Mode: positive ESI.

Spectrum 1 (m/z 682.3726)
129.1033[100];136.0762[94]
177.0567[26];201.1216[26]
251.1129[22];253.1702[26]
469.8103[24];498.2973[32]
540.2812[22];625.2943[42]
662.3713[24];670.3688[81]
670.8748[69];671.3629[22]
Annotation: Ion C39H46F2N7O2+; neutral C39H45F2N7O2, RDBE 20; structure open. Elutes at 6.3 min.
Peak formulas, by exact mass: 129.1033 = C6H13N2O+; 177.0567 = C8H6FN4+; 201.1216 = C10H15F2N2+; 251.1129 = C12H13F2N4+; 662.3713 = C39H45FN7O2+ (loss of HF)

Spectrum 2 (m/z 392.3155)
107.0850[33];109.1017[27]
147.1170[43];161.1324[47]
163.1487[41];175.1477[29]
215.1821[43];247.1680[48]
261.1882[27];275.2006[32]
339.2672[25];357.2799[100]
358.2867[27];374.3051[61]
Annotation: Best ion formula, uncertain: C24H42NO3+. Class: Steroids and steroid derivatives. Elutes at 6.5 min.
Peak formulas, by exact mass: 107.0850 = C8H11+; 109.1017 = C8H13+; 147.1170 = C11H15+; 161.1324 = C12H17+; 163.1487 = C12H19+; 175.1477 = C13H19+; 215.1821 = C16H23+; 247.1680 = C16H23O2+; 261.1882 = C17H25O2+; 275.2006 = C18H27O2+; 339.2672 = C24H35O+ (loss of 2 H2O + NH3); 357.2799 = C24H37O2+ (loss of H2O + NH3); 374.3051 = C24H40NO2+ (loss of H2O)

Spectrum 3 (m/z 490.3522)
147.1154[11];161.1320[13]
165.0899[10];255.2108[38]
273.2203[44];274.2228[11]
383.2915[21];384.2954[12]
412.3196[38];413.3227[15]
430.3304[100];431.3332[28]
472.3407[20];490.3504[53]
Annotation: Ion C29H48NO5+, likely [M+H]+ of C29H47NO5; structure open. Class: Steroids and steroid derivatives. Elutes at 6.7 min.
Candidates for C29H47NO5 [M+H]+, with the chance of each: CC(=O)OC1CC(CO)CNC12OC1CC3C4CCC5CC(O)CCC5(C)C4CCC3(C)C1C2C (in silico), p=15%; CC(=O)OC1CCC2(C)C(CCC3C2CCC2(C)C3CC3OC4(NCC(CO)CC4O)C(C)C32)C1 (in silico), p=3%; not listed, p=82%
Peak formulas, by exact mass: 161.1320 = C12H17+; 165.0899 = C10H13O2+; 255.2108 = C19H27+; 273.2203 = C19H29O+; 384.2954 = C25H38NO2+; 430.3304 = C27H44NO3+ (loss of C2H4O2); 472.3407 = C29H46NO4+ (loss of H2O); 490.3504 = C29H48NO5+ (precursor)

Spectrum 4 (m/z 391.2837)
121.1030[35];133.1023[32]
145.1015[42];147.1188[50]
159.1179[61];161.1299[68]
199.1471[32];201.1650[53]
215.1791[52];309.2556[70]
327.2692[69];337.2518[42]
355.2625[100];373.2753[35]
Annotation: 12-Ketolithocholic acid, C24H38O4, [M+H]+, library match (level 2). SMILES CC(CCC(=O)O)C1CCC2C3CCC4CC(O)CCC4(C)C3CC(=O)C12C. Compound class: Lipids and lipid-like molecules / Steroids and steroid derivatives. Elutes at 7.5 min.
Peak formulas, by exact mass: 121.1030 = C9H13+; 133.1023 = C10H13+; 145.1015 = C11H13+; 147.1188 = C11H15+; 159.1179 = C12H15+; 199.1471 = C15H19+; 201.1650 = C15H21+; 215.1791 = C16H23+; 309.2556 = C23H33+ (loss of CH6O4); 327.2692 = C23H35O+ (loss of CH2O2 + H2O); 337.2518 = C24H33O+ (loss of 3 H2O); 355.2625 = C24H35O2+ (loss of 2 H2O); 373.2753 = C24H37O3+ (loss of H2O)

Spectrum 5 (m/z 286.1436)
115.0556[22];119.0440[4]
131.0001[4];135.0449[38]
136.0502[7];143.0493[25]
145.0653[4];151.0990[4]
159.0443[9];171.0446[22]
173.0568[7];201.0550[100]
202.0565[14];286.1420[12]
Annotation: Level 3: C17H19NO3 | [M+H]+ | Piperine or isomer | O=C(C=CC=Cc1ccc2c(c1)OCO2)N1CCCCC1. (Alkaloids and derivatives). Elutes at 7.6 min.
Peak formulas, by exact mass: 115.0556 = C9H7+; 135.0449 = C8H7O2+; 143.0493 = C10H7O+; 159.0443 = C10H7O2+; 171.0446 = C11H7O2+; 201.0550 = C12H9O3+ (loss of C5H11N); 286.1420 = C17H20NO3+ (precursor)

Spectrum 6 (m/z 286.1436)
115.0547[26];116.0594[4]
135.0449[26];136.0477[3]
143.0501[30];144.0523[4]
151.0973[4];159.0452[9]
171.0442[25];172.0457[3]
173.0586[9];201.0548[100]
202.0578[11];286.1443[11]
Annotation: [M+H]+, C17H19NO3, O=C(C=CC=Cc1ccc2c(c1)OCO2)N1CCCCC1, Piperine [level 2]. Belongs to Alkaloids and derivatives. Elutes at 7.6 min.
Peak formulas, by exact mass: 115.0547 = C9H7+; 135.0449 = C8H7O2+; 143.0501 = C10H7O+; 159.0452 = C10H7O2+; 171.0442 = C11H7O2+; 173.0586 = C11H9O2+ from *C=CC=Cc1ccc2c(c1)OCO2; 201.0548 = C12H9O3+ from *C(=O)C=CC=Cc1ccc2c(c1)OCO2; 286.1443 = C17H20NO3+ (precursor)

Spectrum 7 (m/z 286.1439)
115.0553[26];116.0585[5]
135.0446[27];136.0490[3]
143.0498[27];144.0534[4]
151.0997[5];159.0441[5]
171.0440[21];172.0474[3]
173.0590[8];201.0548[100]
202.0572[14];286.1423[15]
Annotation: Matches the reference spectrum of Piperine. Formula C17H19NO3, ion [M+H]+, structure O=C(C=CC=Cc1ccc2c(c1)OCO2)N1CCCCC1. Compound class: Alkaloids and derivatives. Elutes at 7.6 min.
Peak formulas, by exact mass: 115.0553 = C9H7+; 135.0446 = C8H7O2+; 143.0498 = C10H7O+; 159.0441 = C10H7O2+; 171.0440 = C11H7O2+; 173.0590 = C11H9O2+ from *C=CC=Cc1ccc2c(c1)OCO2; 201.0548 = C12H9O3+ from *C(=O)C=CC=Cc1ccc2c(c1)OCO2; 286.1423 = C17H20NO3+ (precursor)

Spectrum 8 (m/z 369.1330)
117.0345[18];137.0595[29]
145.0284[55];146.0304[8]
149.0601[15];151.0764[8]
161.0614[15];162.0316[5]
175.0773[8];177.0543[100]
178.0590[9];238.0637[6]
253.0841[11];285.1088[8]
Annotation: Level 3: C21H20O6 | [M+H]+ | curcumin or isomer | COc1cc(C=CC(=O)CC(=O)C=Cc2ccc(O)c(OC)c2)ccc1O Alternative with the same formula: COc1cc(C=CC(=O)C=C(O)C=Cc2ccc(O)c(OC)c2)ccc1O. Belongs to Phenylpropanoids and polyketides > Diarylheptanoids. Elutes at 7.8 min.
Peak formulas, by exact mass: 117.0345 = C8H5O+; 137.0595 = C8H9O2+; 145.0284 = C9H5O2+; 149.0601 = C9H9O2+; 151.0764 = C9H11O2+; 161.0614 = C10H9O2+; 175.0773 = C11H11O2+; 177.0543 = C10H9O3+; 253.0841 = C16H13O3+

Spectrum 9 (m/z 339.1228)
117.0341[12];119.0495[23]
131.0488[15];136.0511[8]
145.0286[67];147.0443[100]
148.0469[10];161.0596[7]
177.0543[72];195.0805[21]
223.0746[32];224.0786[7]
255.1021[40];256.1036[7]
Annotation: [M+H]+ of Demethoxycurcumin (C20H18O5); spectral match. COc1cc(C=CC(=O)CC(=O)C=Cc2ccc(O)cc2)ccc1O. Class: Phenylpropanoids and polyketides / Diarylheptanoids. Elutes at 7.8 min.
Peak formulas, by exact mass: 117.0341 = C8H5O+; 119.0495 = C8H7O+ from *C=Cc1ccc(O)cc1; 131.0488 = C9H7O+; 145.0286 = C9H5O2+; 147.0443 = C9H7O2+ coumaroyl acylium; 161.0596 = C10H9O2+ from *CC(=O)C=Cc1ccc(O)cc1; 177.0543 = C10H9O3+ feruloyl acylium; 195.0805 = C14H11O+; 223.0746 = C15H11O2+; 255.1021 = C16H15O3+ (loss of C4H4O2)

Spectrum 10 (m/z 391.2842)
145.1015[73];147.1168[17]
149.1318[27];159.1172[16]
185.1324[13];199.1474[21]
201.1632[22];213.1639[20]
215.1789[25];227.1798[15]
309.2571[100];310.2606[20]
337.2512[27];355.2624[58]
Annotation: C24H38O4, seen as [M+H]+. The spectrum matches 12-Ketolithocholic acid, CC(CCC(=O)O)C1CCC2C3CCC4CC(O)CCC4(C)C3CC(=O)C12C (MSI level 2). Belongs to Steroids and steroid derivatives. Elutes at 7.9 min.
Peak formulas, by exact mass: 145.1015 = C11H13+; 147.1168 = C11H15+; 149.1318 = C11H17+; 159.1172 = C12H15+; 185.1324 = C14H17+; 199.1474 = C15H19+; 201.1632 = C15H21+; 213.1639 = C16H21+; 215.1789 = C16H23+; 227.1798 = C17H23+; 309.2571 = C23H33+ (loss of CH6O4); 337.2512 = C24H33O+ (loss of 3 H2O); 355.2624 = C24H35O2+ (loss of 2 H2O)

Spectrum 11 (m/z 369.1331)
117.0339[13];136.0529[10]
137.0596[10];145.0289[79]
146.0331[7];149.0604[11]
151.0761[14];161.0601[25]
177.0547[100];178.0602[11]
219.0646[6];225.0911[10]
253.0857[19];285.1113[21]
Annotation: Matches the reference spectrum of curcumin. Formula C21H20O6, ion [M+H]+, structure COc1cc(C=CC(=O)CC(=O)C=Cc2ccc(O)c(OC)c2)ccc1O. Alternative with the same formula: COc1ccc(C=CC(=O)CC(=O)C=Cc2cccc(O)c2OC)cc1O. Belongs to Diarylheptanoids. Elutes at 7.9 min.
Peak formulas, by exact mass: 117.0339 = C8H5O+; 137.0596 = C8H9O2+; 145.0289 = C9H5O2+; 149.0604 = C9H9O2+; 151.0761 = C9H11O2+; 161.0601 = C10H9O2+; 177.0547 = C10H9O3+; 219.0646 = C12H11O4+; 225.0911 = C15H13O2+; 253.0857 = C16H13O3+; 285.1113 = C17H17O4+ (loss of C4H4O2)

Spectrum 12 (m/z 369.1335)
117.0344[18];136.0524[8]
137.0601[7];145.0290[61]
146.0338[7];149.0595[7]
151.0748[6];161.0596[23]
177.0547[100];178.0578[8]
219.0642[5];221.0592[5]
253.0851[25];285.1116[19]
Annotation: [M+H]+, C21H20O6, COc1cc(C=CC(=O)CC(=O)C=Cc2ccc(O)c(OC)c2)ccc1O, curcumin [level 2] Alternative with the same formula: COc1ccc(C=CC(=O)CC(=O)C=Cc2cccc(O)c2OC)cc1O. Belongs to Phenylpropanoids and polyketides > Diarylheptanoids. Elutes at 7.9 min.
Peak formulas, by exact mass: 117.0344 = C8H5O+; 137.0601 = C8H9O2+; 145.0290 = C9H5O2+; 149.0595 = C9H9O2+; 151.0748 = C9H11O2+; 161.0596 = C10H9O2+; 177.0547 = C10H9O3+; 219.0642 = C12H11O4+; 221.0592 = C15H9O2+; 253.0851 = C16H13O3+; 285.1116 = C17H17O4+ (loss of C4H4O2)

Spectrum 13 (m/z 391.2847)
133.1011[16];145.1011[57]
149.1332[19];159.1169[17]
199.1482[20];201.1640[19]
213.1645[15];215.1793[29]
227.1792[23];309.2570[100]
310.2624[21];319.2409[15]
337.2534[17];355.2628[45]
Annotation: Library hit: 12-Ketolithocholic acid; C24H38O4; [M+H]+; C12CCC3CC(O)CCC3(C)C1CC(=O)C1(C)C(C(C)CCC(=O)O)CCC21. (Lipids and lipid-like molecules > Steroids and steroid derivatives). Elutes at 7.9 min.
Peak formulas, by exact mass: 133.1011 = C10H13+; 145.1011 = C11H13+; 149.1332 = C11H17+; 159.1169 = C12H15+; 199.1482 = C15H19+; 201.1640 = C15H21+; 213.1645 = C16H21+; 215.1793 = C16H23+; 227.1792 = C17H23+; 309.2570 = C23H33+ (loss of CH6O4); 319.2409 = C24H31+ (loss of H8O4); 337.2534 = C24H33O+ (loss of 3 H2O); 355.2628 = C24H35O2+ (loss of 2 H2O)

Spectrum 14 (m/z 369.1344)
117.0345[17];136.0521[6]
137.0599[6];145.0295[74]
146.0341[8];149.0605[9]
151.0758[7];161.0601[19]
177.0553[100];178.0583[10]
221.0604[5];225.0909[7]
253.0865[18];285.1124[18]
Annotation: curcumin, C21H20O6, [M+H]+, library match (level 2). SMILES COc1cc(C=CC(=O)CC(=O)C=Cc2ccc(O)c(OC)c2)ccc1O Could also be COc1cc(C=CC(=O)C=C(O)C=Cc2ccc(O)c(OC)c2)ccc1O. Belongs to Phenylpropanoids and polyketides / Diarylheptanoids. Elutes at 7.9 min.
Peak formulas, by exact mass: 117.0345 = C8H5O+; 137.0599 = C8H9O2+; 145.0295 = C9H5O2+; 149.0605 = C9H9O2+; 151.0758 = C9H11O2+; 161.0601 = C10H9O2+; 177.0553 = C10H9O3+; 221.0604 = C15H9O2+; 225.0909 = C15H13O2+; 253.0865 = C16H13O3+; 285.1124 = C17H17O4+ (loss of C4H4O2)

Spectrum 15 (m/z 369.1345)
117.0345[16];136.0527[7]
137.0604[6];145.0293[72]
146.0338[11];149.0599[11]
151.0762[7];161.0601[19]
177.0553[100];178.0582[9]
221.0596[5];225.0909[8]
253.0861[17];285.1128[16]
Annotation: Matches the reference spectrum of curcumin. Formula C21H20O6, ion [M+H]+, structure Oc1ccc(C=CC(=O)CC(=O)C=Cc2ccc(O)c(OC)c2)cc1OC. The spectrum does not separate it from COc1cc(C=CC(=O)C=C(O)C=Cc2ccc(O)c(OC)c2)ccc1O. Class: Phenylpropanoids and polyketides / Diarylheptanoids. Elutes at 8.0 min.
Peak formulas, by exact mass: 117.0345 = C8H5O+; 137.0604 = C8H9O2+; 145.0293 = C9H5O2+; 149.0599 = C9H9O2+; 151.0762 = C9H11O2+; 161.0601 = C10H9O2+; 177.0553 = C10H9O3+; 221.0596 = C15H9O2+; 225.0909 = C15H13O2+; 253.0861 = C16H13O3+; 285.1128 = C17H17O4+ (loss of C4H4O2)

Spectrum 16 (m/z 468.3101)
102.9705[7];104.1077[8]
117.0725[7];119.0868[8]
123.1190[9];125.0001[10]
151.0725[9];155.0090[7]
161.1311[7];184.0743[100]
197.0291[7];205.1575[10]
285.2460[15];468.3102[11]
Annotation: lysophosphatidylcholine; LPC 14:0; C22H46NO7P; [M+H]+. Elutes at 8.2 min.
Peak formulas, by exact mass: 104.1077 = C5H14NO+; 119.0868 = C9H11+; 123.1190 = C9H15+; 125.0001 = C2H6O4P+; 184.0743 = C5H15NO4P+; 205.1575 = C14H21O+; 468.3102 = C22H47NO7P+ (precursor)

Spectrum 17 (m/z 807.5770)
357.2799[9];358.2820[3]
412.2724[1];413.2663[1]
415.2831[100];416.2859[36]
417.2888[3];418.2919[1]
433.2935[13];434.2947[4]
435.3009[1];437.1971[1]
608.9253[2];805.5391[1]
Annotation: Ion formula C48H80NaO8+; adduct and structure open. Class: Steroids and steroid derivatives. Elutes at 8.4 min.

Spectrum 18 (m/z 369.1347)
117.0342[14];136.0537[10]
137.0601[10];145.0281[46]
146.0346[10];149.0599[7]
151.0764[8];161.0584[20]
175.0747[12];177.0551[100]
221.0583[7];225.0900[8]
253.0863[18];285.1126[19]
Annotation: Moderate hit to curcumin, COc1cc(C=CC(=O)CC(=O)C=Cc2ccc(O)c(OC)c2)ccc1O; C21H20O6 as [M+H]+. The formula is firmer than the structure. Ambiguous: COc1cc(C=CC(=O)C=C(O)C=Cc2ccc(O)c(OC)c2)ccc1O fits too. (Phenylpropanoids and polyketides / Diarylheptanoids). Elutes at 8.5 min.
Peak formulas, by exact mass: 117.0342 = C8H5O+; 137.0601 = C8H9O2+; 145.0281 = C9H5O2+; 149.0599 = C9H9O2+; 151.0764 = C9H11O2+; 175.0747 = C11H11O2+; 177.0551 = C10H9O3+; 221.0583 = C15H9O2+; 225.0900 = C15H13O2+; 253.0863 = C16H13O3+; 285.1126 = C17H17O4+ (loss of C4H4O2)

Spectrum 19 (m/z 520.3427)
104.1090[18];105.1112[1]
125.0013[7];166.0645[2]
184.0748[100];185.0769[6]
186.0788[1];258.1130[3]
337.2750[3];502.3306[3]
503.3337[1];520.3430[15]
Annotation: Level 3: LPC 18:2 | C26H50NO7P | [M+H]+. Elutes at 8.9 min.
Peak formulas, by exact mass: 104.1090 = C5H14NO+; 125.0013 = C2H6O4P+; 520.3430 = C26H51NO7P+ (precursor)

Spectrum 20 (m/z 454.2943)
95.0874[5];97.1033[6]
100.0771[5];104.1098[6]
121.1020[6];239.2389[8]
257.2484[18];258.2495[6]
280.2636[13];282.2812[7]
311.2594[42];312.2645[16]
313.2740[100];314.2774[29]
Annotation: [M+H]+ of LPE 16:0, C21H44NO7P (rule-based lipid annotation). Elutes at 8.9 min.
Peak formulas, by exact mass: 95.0874 = C7H11+; 97.1033 = C7H13+; 100.0771 = C5H10NO+; 121.1020 = C9H13+; 239.2389 = C16H31O+; 257.2484 = C16H33O2+; 280.2636 = C18H34NO+; 282.2812 = C18H36NO+; 311.2594 = C19H35O3+; 313.2740 = C19H37O3+

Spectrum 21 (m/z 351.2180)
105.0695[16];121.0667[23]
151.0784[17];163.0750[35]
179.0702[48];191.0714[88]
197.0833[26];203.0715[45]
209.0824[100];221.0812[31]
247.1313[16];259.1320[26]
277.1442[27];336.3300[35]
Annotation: Ion C20H31O5+, likely [M+H]+ of C20H30O5; structure open. Elutes at 9.0 min.
Candidates for C20H30O5 [M+H]+, with the chance of each: CC(C)=CCC(O)C1(O)C(O)=C(C(=O)C(C)C)C(=O)C1CC=C(C)C, p=13%; not listed, p=87%
Peak formulas, by exact mass: 105.0695 = C8H9+; 121.0667 = C8H9O+; 163.0750 = C10H11O2+; 179.0702 = C10H11O3+; 191.0714 = C11H11O3+; 197.0833 = C10H13O4+; 209.0824 = C11H13O4+; 221.0812 = C12H13O4+; 247.1313 = C15H19O3+; 277.1442 = C16H21O4+ (loss of C4H10O)

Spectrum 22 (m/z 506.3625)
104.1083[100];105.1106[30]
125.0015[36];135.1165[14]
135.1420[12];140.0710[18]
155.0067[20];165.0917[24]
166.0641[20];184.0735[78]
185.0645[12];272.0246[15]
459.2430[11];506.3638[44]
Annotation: Ion formula C26H53NO6P+; adduct and structure open. Class: Glycerophospholipids. Elutes at 9.0 min.
Peak formulas, by exact mass: 104.1083 = C5H14NO+; 125.0015 = C2H6O4P+; 135.1165 = C10H15+; 140.0710 = C7H10NO2+; 165.0917 = C10H13O2+; 184.0735 = C5H15NO4P+; 506.3638 = C26H53NO6P+ (precursor)

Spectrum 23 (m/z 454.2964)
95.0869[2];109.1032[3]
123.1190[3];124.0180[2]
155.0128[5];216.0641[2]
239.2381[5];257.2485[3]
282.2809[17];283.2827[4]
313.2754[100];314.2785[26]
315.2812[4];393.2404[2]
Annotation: LPE 16:0, C21H44NO7P, [M+H]+; lysophosphatidylethanolamine by its class-specific fragments. Elutes at 9.1 min.
Peak formulas, by exact mass: 239.2381 = C16H31O+; 282.2809 = C18H36NO+; 313.2754 = C19H37O3+

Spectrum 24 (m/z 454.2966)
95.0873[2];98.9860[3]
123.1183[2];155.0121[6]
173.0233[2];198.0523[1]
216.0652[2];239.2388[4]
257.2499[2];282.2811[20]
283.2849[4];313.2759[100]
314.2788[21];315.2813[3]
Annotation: C21H44NO7P, seen as [M+H]+: LPE 16:0. Belongs to lysophosphatidylethanolamine. Elutes at 9.1 min.
Peak formulas, by exact mass: 95.0873 = C7H11+; 123.1183 = C9H15+; 198.0523 = C5H13NO5P+; 239.2388 = C16H31O+; 257.2499 = C16H33O2+; 282.2811 = C18H36NO+; 313.2759 = C19H37O3+

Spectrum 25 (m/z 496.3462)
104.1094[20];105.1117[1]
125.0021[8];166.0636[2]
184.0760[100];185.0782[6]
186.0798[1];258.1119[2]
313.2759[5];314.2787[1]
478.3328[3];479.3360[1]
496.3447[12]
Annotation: Ion formula C24H51NO7P+; adduct and structure open. Class: Glycerophospholipids. Elutes at 9.2 min.
Peak formulas, by exact mass: 104.1094 = C5H14NO+; 125.0021 = C2H6O4P+; 313.2759 = C19H37O3+; 496.3447 = C24H51NO7P+ (precursor)

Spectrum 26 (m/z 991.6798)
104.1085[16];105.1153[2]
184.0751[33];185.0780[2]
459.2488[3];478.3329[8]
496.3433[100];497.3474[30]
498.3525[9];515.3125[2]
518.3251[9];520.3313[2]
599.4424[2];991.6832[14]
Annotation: Ion formula C48H101N2O14P2+; adduct and structure open. Class: Glycerophospholipids. Elutes at 9.2 min.
Peak formulas, by exact mass: 104.1085 = C5H14NO+; 991.6832 = C48H101N2O14P2+ (precursor)

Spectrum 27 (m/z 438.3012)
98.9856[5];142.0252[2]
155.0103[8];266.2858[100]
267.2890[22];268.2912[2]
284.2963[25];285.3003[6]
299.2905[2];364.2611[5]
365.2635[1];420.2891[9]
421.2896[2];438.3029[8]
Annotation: Level 3: C21H44NO6P | [M+H]+ | LPE O-16:1 or isomer. (ether lysophosphatidylethanolamine). Elutes at 9.3 min.
Peak formulas, by exact mass: 98.9856 = H4O4P+; 142.0252 = C2H9NO4P+; 155.0103 = C3H8O5P+; 266.2858 = C18H36N+; 284.2963 = C18H38NO+; 364.2611 = C18H39NO4P+ (loss of C3H6O2); 420.2891 = C21H43NO5P+ (loss of H2O); 438.3029 = C21H45NO6P+ (precursor)

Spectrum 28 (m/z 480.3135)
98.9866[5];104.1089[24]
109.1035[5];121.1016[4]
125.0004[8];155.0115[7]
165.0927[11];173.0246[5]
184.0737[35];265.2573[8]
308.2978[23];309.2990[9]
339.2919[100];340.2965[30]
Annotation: Ion formula C23H47NO7P+; adduct and structure open. Class: Glycerophospholipids. Elutes at 9.3 min.
Peak formulas, by exact mass: 104.1089 = C5H14NO+; 109.1035 = C8H13+; 121.1016 = C9H13+; 125.0004 = C2H6O4P+; 155.0115 = C3H8O5P+; 165.0927 = C10H13O2+; 184.0737 = C5H15NO4P+; 308.2978 = C20H38NO+; 339.2919 = C21H39O3+

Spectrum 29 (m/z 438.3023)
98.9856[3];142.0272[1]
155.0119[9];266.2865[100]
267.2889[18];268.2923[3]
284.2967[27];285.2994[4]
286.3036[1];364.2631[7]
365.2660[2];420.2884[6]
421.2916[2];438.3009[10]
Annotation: Ion C21H45NO6P+, likely [M+H]+ of C21H44NO6P; structure open. Class: Glycerophospholipids. Elutes at 9.4 min.
Peak formulas, by exact mass: 266.2865 = C18H36N+; 284.2967 = C18H38NO+; 364.2631 = C18H39NO4P+ (loss of C3H6O2); 420.2884 = C21H43NO5P+ (loss of H2O); 438.3009 = C21H45NO6P+ (precursor)

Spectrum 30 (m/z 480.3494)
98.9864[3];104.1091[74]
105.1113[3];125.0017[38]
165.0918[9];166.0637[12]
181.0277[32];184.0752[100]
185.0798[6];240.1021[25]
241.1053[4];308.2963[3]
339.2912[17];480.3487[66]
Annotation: Ion C24H51NO6P+, likely [M+H]+ of C24H50NO6P; structure open. Class: Glycerophospholipids. Elutes at 9.5 min.
Peak formulas, by exact mass: 104.1091 = C5H14NO+; 125.0017 = C2H6O4P+; 165.0918 = C10H13O2+; 166.0637 = C5H13NO3P+; 339.2912 = C21H39O3+; 480.3487 = C24H51NO6P+ (precursor)

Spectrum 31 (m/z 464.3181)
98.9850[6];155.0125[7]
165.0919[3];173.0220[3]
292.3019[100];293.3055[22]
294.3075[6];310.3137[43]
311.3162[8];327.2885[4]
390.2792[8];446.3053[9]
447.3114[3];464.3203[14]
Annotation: Level 3: C23H46NO6P | [M+H]+ | LPE O-18:2 or isomer. The chain is known only by its carbons and double bonds. Class: ether lysophosphatidylethanolamine. Elutes at 9.6 min.
Peak formulas, by exact mass: 165.0919 = C10H13O2+; 173.0220 = C3H10O6P+; 292.3019 = C20H38N+; 310.3137 = C20H40NO+; 390.2792 = C20H41NO4P+ (loss of C3H6O2); 446.3053 = C23H45NO5P+ (loss of H2O); 464.3203 = C23H47NO6P+ (precursor)

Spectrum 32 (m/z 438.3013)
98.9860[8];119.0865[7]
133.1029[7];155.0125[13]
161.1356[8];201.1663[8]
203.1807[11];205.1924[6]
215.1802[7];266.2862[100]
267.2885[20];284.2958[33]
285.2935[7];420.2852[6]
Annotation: Ion C21H45NO6P+, likely [M+H]+ of C21H44NO6P; structure open. Class: Glycerophospholipids. Elutes at 9.6 min.
Peak formulas, by exact mass: 98.9860 = H4O4P+; 119.0865 = C9H11+; 133.1029 = C10H13+; 201.1663 = C15H21+; 203.1807 = C15H23+; 215.1802 = C16H23+; 266.2862 = C18H36N+; 284.2958 = C18H38NO+; 420.2852 = C21H43NO5P+ (loss of H2O)

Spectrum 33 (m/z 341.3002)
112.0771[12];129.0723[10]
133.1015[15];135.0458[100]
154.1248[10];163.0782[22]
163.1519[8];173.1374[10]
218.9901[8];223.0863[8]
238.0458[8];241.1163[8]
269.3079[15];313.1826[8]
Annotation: No annotation. Elutes at 9.9 min.

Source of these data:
Source: Homo sapiens
Instrument: maXis
Study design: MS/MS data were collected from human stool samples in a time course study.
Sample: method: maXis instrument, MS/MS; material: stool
Study: Human Stool Study from Human Stool
